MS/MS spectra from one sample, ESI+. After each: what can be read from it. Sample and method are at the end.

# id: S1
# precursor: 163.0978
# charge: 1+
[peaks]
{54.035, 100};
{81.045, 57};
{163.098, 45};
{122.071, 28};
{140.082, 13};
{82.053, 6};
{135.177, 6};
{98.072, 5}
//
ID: Composition C8H11N4+; not identified further. RT = 6.9 min.
Peak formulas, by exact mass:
  163.098 precursor
  122.071 C6H8N3+ (loss of C2H3N)
  98.072 C4H8N3+ (loss of C4H3N)
  81.045 C4H5N2+ (loss of C4H6N2)
  54.035 C3H4N+ (loss of C5H7N3)

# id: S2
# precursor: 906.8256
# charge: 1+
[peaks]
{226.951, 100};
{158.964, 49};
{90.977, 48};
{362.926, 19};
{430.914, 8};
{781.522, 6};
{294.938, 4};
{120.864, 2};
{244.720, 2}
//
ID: Unknown. RT = 8.1 min

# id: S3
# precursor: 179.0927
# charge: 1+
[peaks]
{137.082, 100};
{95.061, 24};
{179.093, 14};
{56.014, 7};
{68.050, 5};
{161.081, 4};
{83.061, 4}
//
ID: Composition C8H11N4O+; not identified further. RT = 8.0 min.
Peak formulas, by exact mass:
  179.093 precursor
  137.082 C6H9N4+ (loss of C2H2O)
  95.061 C5H7N2+ (loss of C3H4N2O)
  68.050 C4H6N+ (loss of C4H5N3O)
  56.014 C2H2NO+ (loss of C6H9N3)

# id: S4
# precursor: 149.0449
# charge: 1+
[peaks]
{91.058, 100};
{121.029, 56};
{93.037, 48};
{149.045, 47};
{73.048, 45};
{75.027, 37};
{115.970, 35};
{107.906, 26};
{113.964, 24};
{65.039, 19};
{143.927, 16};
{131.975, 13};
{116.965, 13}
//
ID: Unassigned. RT = 8.5 min

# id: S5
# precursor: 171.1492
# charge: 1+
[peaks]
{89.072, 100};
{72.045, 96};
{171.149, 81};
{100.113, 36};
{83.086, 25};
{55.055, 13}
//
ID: Ion C9H19N2O+, likely [M+H]+ of C9H18N2O; structure open. RT = 6.8 min.
Peak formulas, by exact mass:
  171.149 precursor
  100.113 C6H14N+ (loss of C3H5NO)
  89.072 C3H9N2O+ (loss of C6H10)
  83.086 C6H11+ (loss of C3H8N2O)
  72.045 C3H6NO+ (loss of C6H13N)
  55.055 C4H7+ (loss of C5H12N2O)
Possible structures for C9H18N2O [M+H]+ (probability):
  3-Cyclohexyl-1,1-dimethylurea, CN(C)C(=O)NC1CCCCC1: 40%
  something else: 60%

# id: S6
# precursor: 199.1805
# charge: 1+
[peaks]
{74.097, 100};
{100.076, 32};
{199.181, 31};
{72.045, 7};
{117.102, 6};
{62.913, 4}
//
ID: Ion C11H23N2O+, likely [M+H]+ of C11H22N2O; structure open. Likely class: Organic carbonic acids and derivatives. RT = 7.1 min.
Peak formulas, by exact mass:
  199.181 precursor
  117.102 C5H13N2O+ (loss of C6H10)
  100.076 C5H10NO+ (loss of C6H13N)
  74.097 C4H12N+ (loss of C7H11NO)
  72.045 C3H6NO+ (loss of C8H17N)
Possible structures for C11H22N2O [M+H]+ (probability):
  3-cyclohexyl-1,1-diethylurea, CCN(CC)C(=O)NC1CCCCC1: 20%
  something else: 80%

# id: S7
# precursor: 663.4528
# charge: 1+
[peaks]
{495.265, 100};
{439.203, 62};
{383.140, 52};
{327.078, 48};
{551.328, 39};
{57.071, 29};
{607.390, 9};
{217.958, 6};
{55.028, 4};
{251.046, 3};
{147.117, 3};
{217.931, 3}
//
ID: No annotation. RT = 6.5 min

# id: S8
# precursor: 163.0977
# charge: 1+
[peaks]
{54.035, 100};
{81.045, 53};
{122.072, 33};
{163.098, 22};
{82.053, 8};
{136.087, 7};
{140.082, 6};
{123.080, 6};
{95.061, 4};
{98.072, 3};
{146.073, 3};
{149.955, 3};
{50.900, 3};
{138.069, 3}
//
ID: Composition C8H11N4+; not identified further. RT = 8.0 min.
Peak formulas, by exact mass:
  163.098 precursor
  136.087 C7H10N3+ (loss of HCN)
  122.072 C6H8N3+ (loss of C2H3N)
  95.061 C5H7N2+ (loss of C3H4N2)
  81.045 C4H5N2+ (loss of C4H6N2)
  54.035 C3H4N+ (loss of C5H7N3)

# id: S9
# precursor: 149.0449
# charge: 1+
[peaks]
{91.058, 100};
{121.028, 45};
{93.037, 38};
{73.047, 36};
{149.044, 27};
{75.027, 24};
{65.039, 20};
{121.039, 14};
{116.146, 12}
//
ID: Unassigned. RT = 8.3 min

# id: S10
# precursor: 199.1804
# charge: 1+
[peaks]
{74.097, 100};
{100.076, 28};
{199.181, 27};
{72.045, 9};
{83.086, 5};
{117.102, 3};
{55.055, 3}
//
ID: Ion C11H23N2O+, likely [M+H]+ of C11H22N2O; structure open. Likely class: Organic carbonic acids and derivatives. RT = 8.3 min.
Peak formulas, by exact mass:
  199.181 precursor
  100.076 C5H10NO+ (loss of C6H13N)
  83.086 C6H11+ (loss of C5H12N2O)
  74.097 C4H12N+ (loss of C7H11NO)
  72.045 C3H6NO+ (loss of C8H17N)
Possible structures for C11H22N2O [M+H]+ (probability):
  3-cyclohexyl-1,1-diethylurea, CCN(CC)C(=O)NC1CCCCC1: 20%
  something else: 80%

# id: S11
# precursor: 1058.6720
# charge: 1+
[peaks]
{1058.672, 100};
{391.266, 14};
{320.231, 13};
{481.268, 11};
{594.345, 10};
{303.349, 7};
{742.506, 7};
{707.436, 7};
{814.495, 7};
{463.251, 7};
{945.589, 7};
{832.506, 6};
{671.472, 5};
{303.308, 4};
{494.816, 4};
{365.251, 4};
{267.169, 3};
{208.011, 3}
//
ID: Composition C53H93N7NaO13+; not identified further. Likely class: Peptidomimetics. RT = 6.4 min.
Peak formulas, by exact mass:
  1058.672 precursor
  365.251 C14H33N6O5+
  267.169 C12H24N2NaO3+

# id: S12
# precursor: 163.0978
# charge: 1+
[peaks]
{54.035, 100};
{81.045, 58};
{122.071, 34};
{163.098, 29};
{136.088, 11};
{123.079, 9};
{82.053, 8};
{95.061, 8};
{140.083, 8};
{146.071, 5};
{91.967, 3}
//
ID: Composition C8H11N4+; not identified further. RT = 8.0 min.
Peak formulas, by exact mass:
  163.098 precursor
  136.088 C7H10N3+ (loss of HCN)
  122.071 C6H8N3+ (loss of C2H3N)
  95.061 C5H7N2+ (loss of C3H4N2)
  81.045 C4H5N2+ (loss of C4H6N2)
  54.035 C3H4N+ (loss of C5H7N3)

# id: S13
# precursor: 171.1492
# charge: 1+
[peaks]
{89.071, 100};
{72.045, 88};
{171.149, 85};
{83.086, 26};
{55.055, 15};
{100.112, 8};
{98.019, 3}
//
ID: Ion C9H19N2O+, likely [M+H]+ of C9H18N2O; structure open. RT = 8.2 min.
Peak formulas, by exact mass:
  171.149 precursor
  100.112 C6H14N+ (loss of C3H5NO)
  89.071 C3H9N2O+ (loss of C6H10)
  83.086 C6H11+ (loss of C3H8N2O)
  72.045 C3H6NO+ (loss of C6H13N)
  55.055 C4H7+ (loss of C5H12N2O)
Possible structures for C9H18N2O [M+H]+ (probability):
  3-Cyclohexyl-1,1-dimethylurea, CN(C)C(=O)NC1CCCCC1: 28%
  something else: 72%

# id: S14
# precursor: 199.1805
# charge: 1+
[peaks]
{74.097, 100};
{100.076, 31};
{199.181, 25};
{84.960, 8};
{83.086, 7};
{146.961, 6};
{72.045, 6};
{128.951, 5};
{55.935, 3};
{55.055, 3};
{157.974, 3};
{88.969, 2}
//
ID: Ion C11H23N2O+, likely [M+H]+ of C11H22N2O; structure open. Likely class: Organic carbonic acids and derivatives. RT = 8.4 min.
Peak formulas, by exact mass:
  199.181 precursor
  100.076 C5H10NO+ (loss of C6H13N)
  83.086 C6H11+ (loss of C5H12N2O)
  74.097 C4H12N+ (loss of C7H11NO)
  72.045 C3H6NO+ (loss of C8H17N)
Possible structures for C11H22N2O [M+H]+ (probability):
  3-cyclohexyl-1,1-diethylurea, CCN(CC)C(=O)NC1CCCCC1: 20%
  something else: 80%

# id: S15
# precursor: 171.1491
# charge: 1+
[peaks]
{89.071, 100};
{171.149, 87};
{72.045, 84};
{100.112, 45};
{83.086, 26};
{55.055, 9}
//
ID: Ion C9H19N2O+, likely [M+H]+ of C9H18N2O; structure open. RT = 6.4 min.
Peak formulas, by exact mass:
  171.149 precursor
  100.112 C6H14N+ (loss of C3H5NO)
  89.071 C3H9N2O+ (loss of C6H10)
  83.086 C6H11+ (loss of C3H8N2O)
  72.045 C3H6NO+ (loss of C6H13N)
  55.055 C4H7+ (loss of C5H12N2O)

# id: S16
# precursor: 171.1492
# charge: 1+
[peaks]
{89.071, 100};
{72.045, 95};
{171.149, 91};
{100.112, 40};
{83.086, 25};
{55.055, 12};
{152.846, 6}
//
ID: Ion C9H19N2O+, likely [M+H]+ of C9H18N2O; structure open. RT = 6.7 min.
Peak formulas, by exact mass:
  171.149 precursor
  100.112 C6H14N+ (loss of C3H5NO)
  89.071 C3H9N2O+ (loss of C6H10)
  83.086 C6H11+ (loss of C3H8N2O)
  72.045 C3H6NO+ (loss of C6H13N)
  55.055 C4H7+ (loss of C5H12N2O)

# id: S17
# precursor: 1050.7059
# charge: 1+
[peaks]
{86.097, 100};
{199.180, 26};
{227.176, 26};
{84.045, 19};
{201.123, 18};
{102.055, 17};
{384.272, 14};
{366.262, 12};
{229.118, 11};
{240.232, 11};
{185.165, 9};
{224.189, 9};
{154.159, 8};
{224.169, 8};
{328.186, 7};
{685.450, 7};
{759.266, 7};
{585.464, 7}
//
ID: Ion C54H96N7O13+, likely [M+H]+ of C54H95N7O13; structure open. Likely class: Peptidomimetics. RT = 6.4 min.
Peak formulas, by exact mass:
  585.464 C36H61N2O4+
  240.232 C15H30NO+
  229.118 C10H17N2O4+
  227.176 C12H23N2O2+
  199.180 C11H23N2O+
  185.165 C10H21N2O+
  154.159 C10H20N+
  102.055 C4H8NO2+
  86.097 C5H12N+
  84.045 C4H6NO+
Possible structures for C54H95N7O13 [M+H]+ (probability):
  Surfactin D, CC(C)CCCCCCCCCCC1CC(=O)NC(CCC(=O)O)C(=O)NC(CC(C)C)C(=O)NC(CC(C)C)C(=O)NC(C(C)C)C(=O)NC(CC(=O)O)C(=O)NC(CC(C)C)C(=O)NC(CC(C)C)C(=O)O1: 15%
  CCCCCCCCCCCCCC1CC(=O)NC(CCC(=O)O)C(=O)NC(CC(C)C)C(=O)NC(CC(C)C)C(=O)NC(C(C)C)C(=O)NC(CC(=O)O)C(=O)NC(CC(C)C)C(=O)NC(CC(C)C)C(=O)O1 (in silico): 14%
  CCC(C)C1NC(=O)C(CC(C)C)NC(=O)C(CC(=O)O)NC(=O)C(C(C)C)NC(=O)C(CC(C)C)NC(=O)C(CC(C)C)NC(=O)C(CCC(=O)O)NC(=O)CC(CCCCCCCCCCC(C)C)OC1=O (in silico): 4%
  something else: 67%

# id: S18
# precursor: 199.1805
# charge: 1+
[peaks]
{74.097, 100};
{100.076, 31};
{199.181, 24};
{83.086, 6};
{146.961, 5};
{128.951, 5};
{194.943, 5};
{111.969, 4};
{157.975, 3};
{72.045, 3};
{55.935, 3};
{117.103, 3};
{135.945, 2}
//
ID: Ion C11H23N2O+, likely [M+H]+ of C11H22N2O; structure open. Likely class: Organic carbonic acids and derivatives. RT = 8.6 min.
Peak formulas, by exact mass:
  199.181 precursor
  100.076 C5H10NO+ (loss of C6H13N)
  83.086 C6H11+ (loss of C5H12N2O)
  74.097 C4H12N+ (loss of C7H11NO)
Possible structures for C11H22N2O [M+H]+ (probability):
  3-cyclohexyl-1,1-diethylurea, CCN(CC)C(=O)NC1CCCCC1: 45%
  something else: 55%

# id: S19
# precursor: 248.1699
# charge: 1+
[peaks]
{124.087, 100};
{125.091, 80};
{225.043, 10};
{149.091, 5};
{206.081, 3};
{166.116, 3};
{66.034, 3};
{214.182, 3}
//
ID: Unassigned. RT = 8.3 min

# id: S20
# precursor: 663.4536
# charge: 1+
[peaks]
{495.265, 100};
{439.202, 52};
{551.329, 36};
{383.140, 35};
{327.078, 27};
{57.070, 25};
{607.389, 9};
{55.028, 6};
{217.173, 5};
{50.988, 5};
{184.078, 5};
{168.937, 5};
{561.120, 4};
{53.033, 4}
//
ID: No confident match or formula. RT = 6.6 min

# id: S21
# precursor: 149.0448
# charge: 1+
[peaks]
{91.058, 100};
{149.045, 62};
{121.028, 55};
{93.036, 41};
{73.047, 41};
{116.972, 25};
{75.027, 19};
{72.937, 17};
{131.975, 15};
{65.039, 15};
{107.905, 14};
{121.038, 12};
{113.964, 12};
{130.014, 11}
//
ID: No confident match or formula. RT = 8.3 min

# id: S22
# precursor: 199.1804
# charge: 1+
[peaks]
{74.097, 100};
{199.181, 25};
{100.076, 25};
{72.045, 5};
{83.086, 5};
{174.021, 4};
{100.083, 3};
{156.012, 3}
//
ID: Ion C11H23N2O+, likely [M+H]+ of C11H22N2O; structure open. RT = 8.2 min.
Peak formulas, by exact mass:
  199.181 precursor
  100.076 C5H10NO+ (loss of C6H13N)
  83.086 C6H11+ (loss of C5H12N2O)
  74.097 C4H12N+ (loss of C7H11NO)
  72.045 C3H6NO+ (loss of C8H17N)
Possible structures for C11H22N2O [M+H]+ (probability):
  3-cyclohexyl-1,1-diethylurea, CCN(CC)C(=O)NC1CCCCC1: 20%
  something else: 80%

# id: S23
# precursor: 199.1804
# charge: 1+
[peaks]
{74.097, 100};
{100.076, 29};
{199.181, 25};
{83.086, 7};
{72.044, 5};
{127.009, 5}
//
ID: Ion C11H23N2O+, likely [M+H]+ of C11H22N2O; structure open. RT = 6.7 min.
Peak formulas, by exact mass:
  199.181 precursor
  100.076 C5H10NO+ (loss of C6H13N)
  83.086 C6H11+ (loss of C5H12N2O)
  74.097 C4H12N+ (loss of C7H11NO)
  72.044 C3H6NO+ (loss of C8H17N)
Possible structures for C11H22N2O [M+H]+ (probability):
  3-cyclohexyl-1,1-diethylurea, CCN(CC)C(=O)NC1CCCCC1: 20%
  something else: 80%

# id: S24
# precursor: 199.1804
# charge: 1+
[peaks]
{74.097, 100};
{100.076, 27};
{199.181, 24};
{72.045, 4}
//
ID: Ion C11H23N2O+, likely [M+H]+ of C11H22N2O; structure open. Likely class: Organic carbonic acids and derivatives. RT = 6.9 min.
Peak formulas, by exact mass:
  199.181 precursor
  100.076 C5H10NO+ (loss of C6H13N)
  74.097 C4H12N+ (loss of C7H11NO)
  72.045 C3H6NO+ (loss of C8H17N)
Possible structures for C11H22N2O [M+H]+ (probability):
  3-cyclohexyl-1,1-diethylurea, CCN(CC)C(=O)NC1CCCCC1: 20%
  something else: 80%

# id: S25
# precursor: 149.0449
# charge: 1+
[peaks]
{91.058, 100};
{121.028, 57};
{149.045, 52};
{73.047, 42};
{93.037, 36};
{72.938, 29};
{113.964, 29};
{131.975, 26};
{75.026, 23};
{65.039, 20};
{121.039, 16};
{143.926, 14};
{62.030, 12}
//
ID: Not annotated. RT = 8.4 min

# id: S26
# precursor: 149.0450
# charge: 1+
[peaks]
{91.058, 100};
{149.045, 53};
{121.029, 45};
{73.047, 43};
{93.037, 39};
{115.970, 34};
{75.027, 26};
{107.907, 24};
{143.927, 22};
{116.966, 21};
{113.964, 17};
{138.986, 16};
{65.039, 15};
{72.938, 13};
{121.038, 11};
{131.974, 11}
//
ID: No confident match or formula. RT = 8.6 min

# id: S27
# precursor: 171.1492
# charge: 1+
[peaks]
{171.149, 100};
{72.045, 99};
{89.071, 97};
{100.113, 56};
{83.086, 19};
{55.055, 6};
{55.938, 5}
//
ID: Ion C9H19N2O+, likely [M+H]+ of C9H18N2O; structure open. RT = 6.6 min.
Peak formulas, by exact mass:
  171.149 precursor
  100.113 C6H14N+ (loss of C3H5NO)
  89.071 C3H9N2O+ (loss of C6H10)
  83.086 C6H11+ (loss of C3H8N2O)
  72.045 C3H6NO+ (loss of C6H13N)
  55.055 C4H7+ (loss of C5H12N2O)

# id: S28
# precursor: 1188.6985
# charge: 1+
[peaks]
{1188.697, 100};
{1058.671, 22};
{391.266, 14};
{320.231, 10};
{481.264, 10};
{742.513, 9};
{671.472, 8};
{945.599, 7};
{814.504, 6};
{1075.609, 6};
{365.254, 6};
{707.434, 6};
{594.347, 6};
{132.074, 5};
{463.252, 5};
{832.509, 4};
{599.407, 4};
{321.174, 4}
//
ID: Unassigned. RT = 6.4 min

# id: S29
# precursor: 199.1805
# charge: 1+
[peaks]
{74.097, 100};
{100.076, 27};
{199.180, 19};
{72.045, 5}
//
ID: Composition C11H23N2O+; not identified further. Likely class: Organic carbonic acids and derivatives. Possibly formed in the source. RT = 6.5 min.
Peak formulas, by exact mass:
  199.180 precursor
  100.076 C5H10NO+ (loss of C6H13N)
  74.097 C4H12N+ (loss of C7H11NO)
  72.045 C3H6NO+ (loss of C8H17N)

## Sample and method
Listed for the study as a whole: Botrytis cinerea, Bacillus subtilis
Mass spectrometer: Q Exactive HF
Study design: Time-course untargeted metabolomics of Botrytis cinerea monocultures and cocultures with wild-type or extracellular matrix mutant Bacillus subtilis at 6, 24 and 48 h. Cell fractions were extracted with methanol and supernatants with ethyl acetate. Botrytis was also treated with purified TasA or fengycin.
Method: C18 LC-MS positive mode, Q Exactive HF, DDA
Study: Botrytis-Bacillus - Interaction
Tags: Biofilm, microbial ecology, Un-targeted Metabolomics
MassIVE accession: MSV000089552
